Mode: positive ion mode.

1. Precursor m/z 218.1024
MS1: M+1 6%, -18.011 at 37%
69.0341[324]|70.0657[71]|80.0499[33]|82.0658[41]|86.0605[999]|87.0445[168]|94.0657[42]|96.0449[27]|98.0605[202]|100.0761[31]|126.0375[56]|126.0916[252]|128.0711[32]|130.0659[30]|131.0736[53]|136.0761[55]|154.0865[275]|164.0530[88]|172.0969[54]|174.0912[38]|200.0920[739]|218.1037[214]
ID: Likely formula C9H15NO5 ([M+H]+, ion C9H16NO5+). Estimated probability 0.89. Observed at 91 s. Energy setting: 57.
Assigned peaks: 69.0341 C4H5O+ | 70.0657 C4H8N+ | 82.0658 C5H8N+ | 86.0605 C4H8NO+ | 87.0445 C4H7O2+ | 94.0657 C6H8N+ | 98.0605 C5H8NO+ | 126.0916 C7H12NO+ | 136.0761 C8H10NO+ | 154.0865 C8H12NO2+ | 172.0969 C8H14NO3+ | 200.0920 C9H14NO4+ | 218.1037 precursor

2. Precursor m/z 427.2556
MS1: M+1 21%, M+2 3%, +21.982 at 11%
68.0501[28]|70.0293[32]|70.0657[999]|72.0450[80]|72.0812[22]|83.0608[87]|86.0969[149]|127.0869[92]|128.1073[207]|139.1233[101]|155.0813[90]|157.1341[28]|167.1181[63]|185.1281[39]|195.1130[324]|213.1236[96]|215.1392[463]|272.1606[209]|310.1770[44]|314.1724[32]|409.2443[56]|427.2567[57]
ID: Likely formula C20H34N4O6 ([M+H]+, ion C20H35N4O6+). Class: Polypeptides. Estimated probability 0.89. Observed at 83 s. Energy setting: 57.
Assigned peaks: 70.0657 C4H8N+ | 72.0450 C3H6NO+ | 83.0608 C4H7N2+ | 86.0969 C5H12N+ | 127.0869 C6H11N2O+ | 128.1073 C7H14NO+ | 139.1233 C8H15N2+ | 155.0813 C7H11N2O2+ | 167.1181 C9H15N2O+ | 195.1130 C10H15N2O2+ | 213.1236 C10H17N2O3+ | 215.1392 C10H19N2O3+ | 272.1606 C12H22N3O4+ | 310.1770 C15H24N3O4+ | 427.2567 precursor
Possible structures for C20H34N4O6 [M+H]+ (probability): CC(=O)NC(CC(C)C)C(=O)NCC(=O)N1CCCC1C(=O)NC(C(=O)O)C(C)C (in silico), p=12% | none of these, p=88%

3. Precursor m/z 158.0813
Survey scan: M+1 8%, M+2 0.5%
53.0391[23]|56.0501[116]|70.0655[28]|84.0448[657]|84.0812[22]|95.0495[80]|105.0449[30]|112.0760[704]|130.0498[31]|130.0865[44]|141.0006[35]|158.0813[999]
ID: Composition C7H12NO3+; not identified further. Estimated probability 1.00. Observed at 86 s. Energy setting: 57.
Assigned peaks: 56.0501 C3H6N+ | 84.0448 C4H6NO+ | 95.0495 C6H7O+ | 112.0760 C6H10NO+ | 130.0498 C5H8NO3+ | 130.0865 C6H12NO2+ | 158.0813 precursor
Possible structures for C7H11NO3 [M+H]+ (probability): 1-ethyl-5-oxopyrrolidine-2-carboxylic acid, CCN1C(=O)CCC1C(=O)O, p=13% | none of these, p=87%

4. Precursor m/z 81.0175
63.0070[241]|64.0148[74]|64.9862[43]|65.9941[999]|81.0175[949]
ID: No annotation. Observed at 85 s. Energy setting: 57.

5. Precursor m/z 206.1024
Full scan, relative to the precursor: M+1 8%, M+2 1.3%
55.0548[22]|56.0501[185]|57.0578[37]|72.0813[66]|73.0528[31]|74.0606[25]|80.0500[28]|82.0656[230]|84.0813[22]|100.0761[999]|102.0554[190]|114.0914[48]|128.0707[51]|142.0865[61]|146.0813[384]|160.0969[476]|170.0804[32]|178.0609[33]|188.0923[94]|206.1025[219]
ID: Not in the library, but it fragments like a known compound (CC(=O)OC(C)C(NC(C)C(O)O)C(=O)O) offset by -30.0106 = -CH2O. So [M+H]+ of C8H15NO5. Treat the relationship as a lead only. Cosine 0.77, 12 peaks. Observed at 76 s. Energy setting: 57.
Assigned peaks: 56.0501 C3H6N+ | 74.0606 C3H8NO+ | 82.0656 C5H8N+ | 84.0813 C5H10N+ | 100.0761 C5H10NO+ | 102.0554 C4H8NO2+ | 128.0707 C6H10NO2+ | 142.0865 C7H12NO2+ | 146.0813 C6H12NO3+ | 160.0969 C7H14NO3+ | 188.0923 C8H14NO4+ | 206.1025 precursor

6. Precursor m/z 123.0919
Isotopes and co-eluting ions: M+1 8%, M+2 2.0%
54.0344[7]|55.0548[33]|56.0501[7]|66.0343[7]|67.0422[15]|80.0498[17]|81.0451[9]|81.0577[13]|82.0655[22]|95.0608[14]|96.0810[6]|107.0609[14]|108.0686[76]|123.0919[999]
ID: Composition C7H11N2+; not identified further. Class: Diazines. Estimated probability 1.00. Observed at 82 s. Energy setting: 57.
Assigned peaks: 54.0344 C3H4N+ | 55.0548 C4H7+ | 56.0501 C3H6N+ | 66.0343 C4H4N+ | 80.0498 C5H6N+ | 81.0451 C4H5N2+ | 82.0655 C5H8N+ | 95.0608 C5H7N2+ | 96.0810 C6H10N+ | 107.0609 C6H7N2+ | 108.0686 C6H8N2+• | 123.0919 precursor

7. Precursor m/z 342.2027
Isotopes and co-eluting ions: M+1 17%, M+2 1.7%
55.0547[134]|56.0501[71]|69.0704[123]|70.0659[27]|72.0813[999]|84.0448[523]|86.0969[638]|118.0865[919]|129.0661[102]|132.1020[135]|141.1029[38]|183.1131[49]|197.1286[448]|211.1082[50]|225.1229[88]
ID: Composition C16H28N3O5+; not identified further. Class: Polypeptides. Estimated probability 1.00. Observed at 80 s. Energy setting: 57.
Assigned peaks: 55.0547 C4H7+ | 56.0501 C3H6N+ | 69.0704 C5H9+ | 72.0813 C4H10N+ | 84.0448 C4H6NO+ | 86.0969 C5H12N+ | 118.0865 C5H12NO2+ | 129.0661 C5H9N2O2+ | 132.1020 C6H14NO2+ | 183.1131 C9H15N2O2+ | 197.1286 C10H17N2O2+ | 211.1082 C10H15N2O3+
Possible structures (probability): Glu-Ile-Val, CCC(C)C(NC(=O)C(N)CCC(=O)O)C(=O)NC(C(=O)O)C(C)C as [M+H-H2O]+, p=11% | CCC(C)C(NC(=O)C1CCC(=O)N1)C(=O)NC(C(=O)O)C(C)C as [M+H]+ (in silico), p=9% | none of these, p=80%

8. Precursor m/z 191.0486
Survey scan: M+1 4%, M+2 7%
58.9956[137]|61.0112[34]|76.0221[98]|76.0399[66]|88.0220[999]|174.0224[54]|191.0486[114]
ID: Likely formula C6H10N2O3S ([M+H]+, ion C6H11N2O3S+). Class: Carboxylic acids and derivatives. Estimated probability 1.00. Observed at 91 s. Energy setting: 57.
Assigned peaks: 58.9956 C2H3S+ | 76.0221 C2H6NS+ | 76.0399 C2H6NO2+ | 88.0220 C3H6NS+ | 174.0224 C6H8NO3S+ | 191.0486 precursor
Possible structures for C6H10N2O3S [M+H]+ (probability): 2-[[(4R)-1,3-thiazolidine-4-carbonyl]amino]acetic acid, O=C(O)CNC(=O)C1CSCN1 (in silico), p=19% | none of these, p=81%

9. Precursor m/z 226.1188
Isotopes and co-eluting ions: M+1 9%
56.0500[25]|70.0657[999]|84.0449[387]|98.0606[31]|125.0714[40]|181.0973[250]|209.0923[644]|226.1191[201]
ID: Likely formula C10H15N3O3 ([M+H]+, ion C10H16N3O3+). Class: Carboxylic acids and derivatives. Estimated probability 0.87. Observed at 93 s. Energy setting: 57.
Assigned peaks: 70.0657 C4H8N+ | 84.0449 C4H6NO+ | 125.0714 C6H9N2O+ | 181.0973 C9H13N2O2+ | 209.0923 C10H13N2O3+ | 226.1191 precursor
Possible structures for C10H15N3O3 [M+H]+ (probability): NC(=O)CCC1NC(=O)C2CCCN2C1=O (in silico), p=20% | NC(=O)C1CCC(=O)N2CCCC2C(=O)N1, p=4% | NC(=O)C1CCCN1C(=O)C1CCC(=O)N1, p=3% | none of these, p=73%

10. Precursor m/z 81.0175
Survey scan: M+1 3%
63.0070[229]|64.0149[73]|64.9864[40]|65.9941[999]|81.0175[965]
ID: Unassigned. Observed at 80 s. Energy setting: 57.

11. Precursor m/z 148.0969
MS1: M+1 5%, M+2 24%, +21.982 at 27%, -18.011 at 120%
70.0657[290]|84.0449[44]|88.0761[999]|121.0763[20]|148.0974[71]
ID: Composition C6H14NO3+; not identified further. Class: Carboxylic acids and derivatives. Estimated probability 1.00. Observed at 95 s. Energy setting: 57.
Assigned peaks: 70.0657 C4H8N+ | 84.0449 C4H6NO+ | 88.0761 C4H10NO+ | 148.0974 precursor

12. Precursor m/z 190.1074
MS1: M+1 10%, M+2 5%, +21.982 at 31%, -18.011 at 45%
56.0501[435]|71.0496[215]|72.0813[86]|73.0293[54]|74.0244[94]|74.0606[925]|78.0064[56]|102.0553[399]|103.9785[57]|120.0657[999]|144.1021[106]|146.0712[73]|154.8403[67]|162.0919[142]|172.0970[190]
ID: Composition C8H16NO4+; not identified further. Class: Carboxylic acids and derivatives. Estimated probability 1.00. Observed at 84 s. Energy setting: 57.
Assigned peaks: 56.0501 C3H6N+ | 71.0496 C4H7O+ | 72.0813 C4H10N+ | 73.0293 C3H5O2+ | 74.0244 C2H4NO2+ | 74.0606 C3H8NO+ | 102.0553 C4H8NO2+ | 120.0657 C4H10NO3+ | 144.1021 C7H14NO2+ | 172.0970 C8H14NO3+

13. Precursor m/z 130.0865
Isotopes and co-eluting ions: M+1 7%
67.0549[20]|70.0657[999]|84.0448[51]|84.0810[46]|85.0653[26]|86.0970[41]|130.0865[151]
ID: Composition C6H12NO2+; not identified further. Estimated probability 1.00. Observed at 91 s. Energy setting: 57.
Assigned peaks: 70.0657 C4H8N+ | 84.0448 C4H6NO+ | 84.0810 C5H10N+ | 86.0970 C5H12N+ | 130.0865 precursor
Possible structures for C6H11NO2 [M+H]+ (probability): O=C(O)CC1CCCN1, p=11% | none of these, p=89%

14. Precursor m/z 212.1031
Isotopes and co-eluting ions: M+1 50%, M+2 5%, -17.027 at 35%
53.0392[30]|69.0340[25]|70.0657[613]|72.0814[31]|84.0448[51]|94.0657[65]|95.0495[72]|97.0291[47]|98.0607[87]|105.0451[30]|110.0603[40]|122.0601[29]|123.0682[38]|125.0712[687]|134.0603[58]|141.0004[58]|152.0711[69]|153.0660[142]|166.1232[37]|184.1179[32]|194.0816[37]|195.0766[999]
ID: No annotation. Observed at 79 s. Energy setting: 57.

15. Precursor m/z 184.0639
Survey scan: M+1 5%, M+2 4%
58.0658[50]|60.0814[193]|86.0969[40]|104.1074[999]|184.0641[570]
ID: Composition C5H14NO4S+; not identified further. Class: Organic sulfuric acids and derivatives. Estimated probability 1.00. Observed at 90 s. Energy setting: 57.
Assigned peaks: 58.0658 C3H8N+ | 60.0814 C3H10N+ | 104.1074 C5H14NO+ | 184.0641 precursor

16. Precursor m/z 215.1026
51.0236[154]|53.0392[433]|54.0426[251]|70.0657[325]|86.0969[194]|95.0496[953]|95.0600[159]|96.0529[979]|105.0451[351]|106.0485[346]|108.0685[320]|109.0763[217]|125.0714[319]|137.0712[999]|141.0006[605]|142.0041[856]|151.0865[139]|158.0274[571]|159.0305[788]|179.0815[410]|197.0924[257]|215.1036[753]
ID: Likely formula C9H14N2O4 ([M+H]+, ion C9H15N2O4+). Class: Diazines. Estimated probability 0.96. Observed at 88 s. Energy setting: 57.
Assigned peaks: 51.0236 C4H3+ | 53.0392 C4H5+ | 70.0657 C4H8N+ | 86.0969 C5H12N+ | 95.0496 C6H7O+ | 95.0600 C5H7N2+ | 105.0451 C6H5N2+ | 108.0685 C6H8N2+• | 109.0763 C6H9N2+ | 125.0714 C6H9N2O+ | 137.0712 C7H9N2O+ | 151.0865 C8H11N2O+ | 179.0815 C9H11N2O2+ | 197.0924 C9H13N2O3+ | 215.1036 precursor
Possible structures for C9H14N2O4 [M+H]+ (probability): 1-(5-methylpyrazin-2-yl)butane-1,2,3,4-tetrol, Cc1cnc(C(O)C(O)C(O)CO)cn1, p=13% | 1-(6-methylpyrazin-2-yl)butane-1,2,3,4-tetrol, Cc1cncc(C(O)C(O)C(O)CO)n1, p=10% | none of these, p=77%

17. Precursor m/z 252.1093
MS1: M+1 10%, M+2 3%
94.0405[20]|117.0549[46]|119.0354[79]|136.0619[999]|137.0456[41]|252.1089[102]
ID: Neutral formula C10H13N5O3 ([M+H]+); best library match Deoxyadenosine, SMILES Nc1ncnc2c1ncn2C1CC(O)C(CO)O1. The isomer 5'-deoxyadenosine (CC1OC(n2cnc3c(N)ncnc32)C(O)C1O) fits about as well. Belongs to Nucleosides, nucleotides, and analogues / Purine nucleosides. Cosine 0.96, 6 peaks. Observed at 83 s. Energy setting: 57.
Assigned peaks: 94.0405 C4H4N3+ | 119.0354 C5H3N4+ | 136.0619 C5H6N5+ | 137.0456 C5H5N4O+ | 252.1089 precursor

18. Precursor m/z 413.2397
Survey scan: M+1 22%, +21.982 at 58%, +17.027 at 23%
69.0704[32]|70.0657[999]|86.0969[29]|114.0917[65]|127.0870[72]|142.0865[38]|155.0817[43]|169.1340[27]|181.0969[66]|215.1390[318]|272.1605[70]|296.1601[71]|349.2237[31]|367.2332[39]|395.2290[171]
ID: Likely formula C19H32N4O6 ([M+H]+, ion C19H33N4O6+). Class: Polypeptides. Estimated probability 1.00. Observed at 84 s. Energy setting: 57.
Assigned peaks: 70.0657 C4H8N+ | 114.0917 C6H12NO+ | 127.0870 C6H11N2O+ | 155.0817 C7H11N2O2+ | 181.0969 C9H13N2O2+ | 215.1390 C10H19N2O3+ | 272.1605 C12H22N3O4+ | 395.2290 C19H31N4O5+
Possible structures for C19H32N4O6 [M+H]+ (probability): CCC(C)C(NC=O)C(=O)NCC(=O)N1CCCC1C(=O)NC(C(=O)O)C(C)C (in silico), p=17% | none of these, p=83%

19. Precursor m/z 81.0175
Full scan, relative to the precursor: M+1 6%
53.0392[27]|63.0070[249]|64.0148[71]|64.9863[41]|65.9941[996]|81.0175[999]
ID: Not annotated. Observed at 94 s. Energy setting: 57.

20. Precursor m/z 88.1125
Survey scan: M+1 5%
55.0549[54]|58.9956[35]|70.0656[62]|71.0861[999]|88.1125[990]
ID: Composition C5H14N+; not identified further. Class: Organonitrogen compounds. Estimated probability 0.93. Observed at 93 s. Energy setting: 57.
Assigned peaks: 71.0861 C5H11+ | 88.1125 precursor

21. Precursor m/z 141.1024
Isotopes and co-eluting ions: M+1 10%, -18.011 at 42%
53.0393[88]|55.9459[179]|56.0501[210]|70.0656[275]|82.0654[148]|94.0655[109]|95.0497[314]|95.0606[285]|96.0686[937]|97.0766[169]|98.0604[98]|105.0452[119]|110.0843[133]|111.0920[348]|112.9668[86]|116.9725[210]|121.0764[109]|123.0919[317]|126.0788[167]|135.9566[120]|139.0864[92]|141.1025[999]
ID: Composition C7H13N2O+; not identified further. May be an in-source fragment. Estimated probability 0.95. Observed at 95 s. Energy setting: 57.
Assigned peaks: 53.0393 C4H5+ | 56.0501 C3H6N+ | 70.0656 C4H8N+ | 82.0654 C5H8N+ | 94.0655 C6H8N+ | 95.0497 C6H7O+ | 95.0606 C5H7N2+ | 97.0766 C5H9N2+ | 98.0604 C5H8NO+ | 111.0920 C6H11N2+ | 123.0919 C7H11N2+ | 141.1025 precursor

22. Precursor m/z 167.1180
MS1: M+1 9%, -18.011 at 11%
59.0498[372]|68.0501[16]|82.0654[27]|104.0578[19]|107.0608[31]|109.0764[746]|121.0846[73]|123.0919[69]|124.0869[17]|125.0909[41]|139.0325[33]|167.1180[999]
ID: Composition C9H15N2O+; not identified further. Estimated probability 0.97. Observed at 81 s. Energy setting: 57.
Assigned peaks: 59.0498 C3H7O+ | 107.0608 C6H7N2+ | 109.0764 C6H9N2+ | 123.0919 C7H11N2+ | 167.1180 precursor

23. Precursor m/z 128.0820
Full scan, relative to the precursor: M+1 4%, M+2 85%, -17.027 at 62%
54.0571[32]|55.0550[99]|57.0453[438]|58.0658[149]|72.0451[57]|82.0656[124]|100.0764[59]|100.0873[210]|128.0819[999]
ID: Composition C5H10N3O+; not identified further. Estimated probability 1.00. Observed at 89 s. Energy setting: 57.
Assigned peaks: 55.0550 C4H7+ | 57.0453 C2H5N2+ | 58.0658 C3H8N+ | 72.0451 C3H6NO+ | 100.0873 C4H10N3+ | 128.0819 precursor
Possible structures for C5H9N3O [M+H]+ (probability): 2-imino-1,5-dimethylimidazolidin-4-one, CC1C(=O)NC(=N)N1C, p=8% | 2-imino-1,3-dimethylimidazolidin-4-one, CN1CC(=O)N(C)C1=N, p=6% | 5-methyl-2-methyliminoimidazolidin-4-one, CN=C1NC(=O)C(C)N1, p=5% | none of these, p=81%

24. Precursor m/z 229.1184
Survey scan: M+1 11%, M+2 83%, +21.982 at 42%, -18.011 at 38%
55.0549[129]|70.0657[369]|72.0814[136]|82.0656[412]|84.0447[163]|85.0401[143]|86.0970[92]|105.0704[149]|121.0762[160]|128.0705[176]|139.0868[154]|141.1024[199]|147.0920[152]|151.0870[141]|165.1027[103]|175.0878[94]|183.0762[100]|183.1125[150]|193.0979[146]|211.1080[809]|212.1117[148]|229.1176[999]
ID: Likely formula C10H16N2O4 ([M+H]+, ion C10H17N2O4+). Estimated probability 0.92. Observed at 79 s. Energy setting: 57.
Assigned peaks: 55.0549 C4H7+ | 70.0657 C4H8N+ | 72.0814 C4H10N+ | 82.0656 C5H8N+ | 84.0447 C4H6NO+ | 85.0401 C3H5N2O+ | 86.0970 C5H12N+ | 105.0704 C8H9+ | 121.0762 C7H9N2+ | 128.0705 C6H10NO2+ | 139.0868 C7H11N2O+ | 141.1024 C7H13N2O+ | 147.0920 C9H11N2+ | 151.0870 C8H11N2O+ | 165.1027 C9H13N2O+ | 175.0878 C10H11N2O+ | 183.0762 C8H11N2O3+ | 183.1125 C9H15N2O2+ | 193.0979 C10H13N2O2+ | 211.1080 C10H15N2O3+ | 229.1176 precursor
Possible structures for C10H16N2O4 [M+H]+ (probability): 1-(5,6-dimethylpyrazin-2-yl)butane-1,2,3,4-tetrol, Cc1ncc(C(O)C(O)C(O)CO)nc1C, p=14% | none of these, p=86%

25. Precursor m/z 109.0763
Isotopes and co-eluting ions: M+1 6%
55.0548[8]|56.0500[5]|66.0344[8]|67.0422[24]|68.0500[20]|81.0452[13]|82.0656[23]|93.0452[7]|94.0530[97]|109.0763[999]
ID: Composition C6H9N2+; not identified further. Class: Diazines. Estimated probability 1.00. Observed at 95 s. Energy setting: 57.
Assigned peaks: 55.0548 C4H7+ | 56.0500 C3H6N+ | 66.0344 C4H4N+ | 68.0500 C4H6N+ | 81.0452 C4H5N2+ | 82.0656 C5H8N+ | 93.0452 C5H5N2+ | 94.0530 C5H6N2+• | 109.0763 precursor

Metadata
Mass spectrometer: Thermo Q Exactive HF hybrid Orbitrap
This injection: medium: Brain Heart Infusion; run type: medium control; material: bacterial growth medium; treatment: Zolmitriptan; dose: 20 µM
Study: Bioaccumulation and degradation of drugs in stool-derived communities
